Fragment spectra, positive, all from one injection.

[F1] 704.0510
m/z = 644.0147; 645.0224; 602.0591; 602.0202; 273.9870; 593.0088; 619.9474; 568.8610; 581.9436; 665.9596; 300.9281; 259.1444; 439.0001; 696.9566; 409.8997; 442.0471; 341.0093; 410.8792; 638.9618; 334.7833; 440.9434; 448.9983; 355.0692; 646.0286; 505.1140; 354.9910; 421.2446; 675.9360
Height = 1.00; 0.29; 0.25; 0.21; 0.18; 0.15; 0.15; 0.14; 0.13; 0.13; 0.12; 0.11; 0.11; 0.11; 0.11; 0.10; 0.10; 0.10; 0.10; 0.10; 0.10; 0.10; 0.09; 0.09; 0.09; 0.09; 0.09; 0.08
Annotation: Best formula C18H20F3N3O23 as [M+H]+; not identified further. RT = 4.1 min

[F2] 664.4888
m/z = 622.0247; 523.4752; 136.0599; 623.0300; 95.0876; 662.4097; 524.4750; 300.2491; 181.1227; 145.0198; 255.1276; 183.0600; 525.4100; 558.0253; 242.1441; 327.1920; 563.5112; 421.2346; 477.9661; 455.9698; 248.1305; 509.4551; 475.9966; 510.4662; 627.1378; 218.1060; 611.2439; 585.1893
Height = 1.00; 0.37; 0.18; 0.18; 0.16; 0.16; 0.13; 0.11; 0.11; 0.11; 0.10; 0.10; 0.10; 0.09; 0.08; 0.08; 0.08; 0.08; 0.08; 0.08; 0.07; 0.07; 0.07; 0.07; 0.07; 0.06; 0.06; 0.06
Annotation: Assigned ions: 523.4752 C33H63O4+, 327.1920 C14H32O6P+, 181.1227 C11H17O2+, 136.0599 C4H10NO4+. Level 3: PE 30:0 | C35H70NO8P | [M+H]+. Only the total of carbons and double bonds is known. RT = 7.5 min

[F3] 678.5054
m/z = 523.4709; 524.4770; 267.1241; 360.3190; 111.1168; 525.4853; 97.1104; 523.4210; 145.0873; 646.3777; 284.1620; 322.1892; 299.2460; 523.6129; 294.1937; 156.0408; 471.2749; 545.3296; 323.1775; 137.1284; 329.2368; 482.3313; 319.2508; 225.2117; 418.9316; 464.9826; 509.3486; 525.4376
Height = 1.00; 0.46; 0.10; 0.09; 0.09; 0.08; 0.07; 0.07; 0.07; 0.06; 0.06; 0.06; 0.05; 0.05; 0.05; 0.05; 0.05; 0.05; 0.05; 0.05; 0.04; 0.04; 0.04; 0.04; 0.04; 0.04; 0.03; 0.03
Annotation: Fragments: 523.4709 C33H63O4+, 267.1241 C14H19O5+. The ion is C36H73NO8P+. Class: Glycerophospholipids. Estimated probability 0.98. RT = 7.5 min

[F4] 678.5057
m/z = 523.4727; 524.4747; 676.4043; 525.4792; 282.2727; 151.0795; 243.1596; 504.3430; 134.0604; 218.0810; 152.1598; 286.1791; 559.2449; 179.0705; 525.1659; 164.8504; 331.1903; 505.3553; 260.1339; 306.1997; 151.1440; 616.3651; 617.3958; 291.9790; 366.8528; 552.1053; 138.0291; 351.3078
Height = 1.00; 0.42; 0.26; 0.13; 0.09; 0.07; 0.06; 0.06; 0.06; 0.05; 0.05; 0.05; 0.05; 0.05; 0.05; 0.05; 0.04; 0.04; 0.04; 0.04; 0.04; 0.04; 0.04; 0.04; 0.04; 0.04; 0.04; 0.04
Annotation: The ion is C36H73NO8P+. Class: Glycerophospholipids. Estimated probability 0.98. RT = 7.6 min

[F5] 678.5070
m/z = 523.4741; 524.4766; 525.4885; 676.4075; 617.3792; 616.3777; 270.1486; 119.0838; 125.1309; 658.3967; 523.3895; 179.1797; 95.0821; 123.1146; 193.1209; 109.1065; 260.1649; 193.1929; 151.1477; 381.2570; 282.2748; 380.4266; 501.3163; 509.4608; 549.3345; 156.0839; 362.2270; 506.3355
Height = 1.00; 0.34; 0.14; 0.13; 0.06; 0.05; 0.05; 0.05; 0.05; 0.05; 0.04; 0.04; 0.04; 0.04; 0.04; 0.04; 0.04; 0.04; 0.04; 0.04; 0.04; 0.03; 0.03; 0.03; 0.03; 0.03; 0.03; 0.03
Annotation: Assigned ions: 525.4885 C33H65O4+, 523.4741 C33H63O4+. The ion is C36H73NO8P+. Class: Glycerophospholipids. Estimated probability 0.97. RT = 7.7 min

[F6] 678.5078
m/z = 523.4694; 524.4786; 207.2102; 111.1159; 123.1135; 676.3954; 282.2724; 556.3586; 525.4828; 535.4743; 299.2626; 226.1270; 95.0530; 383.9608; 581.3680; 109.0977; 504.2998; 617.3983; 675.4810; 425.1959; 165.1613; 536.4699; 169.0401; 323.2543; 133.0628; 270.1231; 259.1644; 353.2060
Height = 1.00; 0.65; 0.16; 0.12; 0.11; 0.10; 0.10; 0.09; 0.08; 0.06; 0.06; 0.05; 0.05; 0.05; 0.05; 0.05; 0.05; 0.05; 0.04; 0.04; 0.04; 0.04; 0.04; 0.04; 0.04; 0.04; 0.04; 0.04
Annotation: Peaks explained: 535.4743 C34H63O4+, 523.4694 C33H63O4+, 207.2102 C15H27+, 111.1159 C8H15+. The ion is C36H73NO8P+. Class: Glycerophospholipids. Estimated probability 0.98. RT = 7.7 min

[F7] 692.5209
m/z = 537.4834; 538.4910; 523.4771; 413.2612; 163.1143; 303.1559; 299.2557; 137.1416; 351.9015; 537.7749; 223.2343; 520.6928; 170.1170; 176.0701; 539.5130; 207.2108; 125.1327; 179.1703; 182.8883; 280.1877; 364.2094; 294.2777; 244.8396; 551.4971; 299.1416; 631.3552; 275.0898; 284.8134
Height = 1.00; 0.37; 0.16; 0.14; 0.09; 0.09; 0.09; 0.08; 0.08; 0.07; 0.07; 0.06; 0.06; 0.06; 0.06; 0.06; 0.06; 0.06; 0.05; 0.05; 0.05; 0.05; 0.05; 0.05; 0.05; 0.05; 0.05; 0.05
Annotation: Fragments: 303.1559 C11H28O7P+, 176.0701 C10H10NO2+, 170.1170 C9H16NO2+. The ion is C37H75NO8P+. Class: Glycerophospholipids. Estimated probability 0.98. RT = 8.5 min

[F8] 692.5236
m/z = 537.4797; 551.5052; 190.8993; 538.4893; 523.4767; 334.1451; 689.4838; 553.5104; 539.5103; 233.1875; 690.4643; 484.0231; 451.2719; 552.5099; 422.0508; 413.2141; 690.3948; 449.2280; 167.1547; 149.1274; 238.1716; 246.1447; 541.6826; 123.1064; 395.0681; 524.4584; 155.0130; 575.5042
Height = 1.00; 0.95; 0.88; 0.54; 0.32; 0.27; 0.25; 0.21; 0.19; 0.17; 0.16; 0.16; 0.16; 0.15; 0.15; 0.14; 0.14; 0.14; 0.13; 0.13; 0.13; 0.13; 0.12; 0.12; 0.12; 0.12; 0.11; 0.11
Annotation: [M+H]+ of PE 32:0, C37H74NO8P (rule-based lipid annotation). Sum composition; the individual chains are not resolved. RT = 9.1 min

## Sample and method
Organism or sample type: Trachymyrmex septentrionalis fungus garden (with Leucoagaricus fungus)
Acquired on: maXis
Setting: North Carolina (colony collection site)
Health: healthy
Latitude and longitude as deposited: 34.41 N, 78.98 W
Material: fungus garden
Method: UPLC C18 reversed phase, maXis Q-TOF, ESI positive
Extract: dichloromethane-methanol 2:1
Study: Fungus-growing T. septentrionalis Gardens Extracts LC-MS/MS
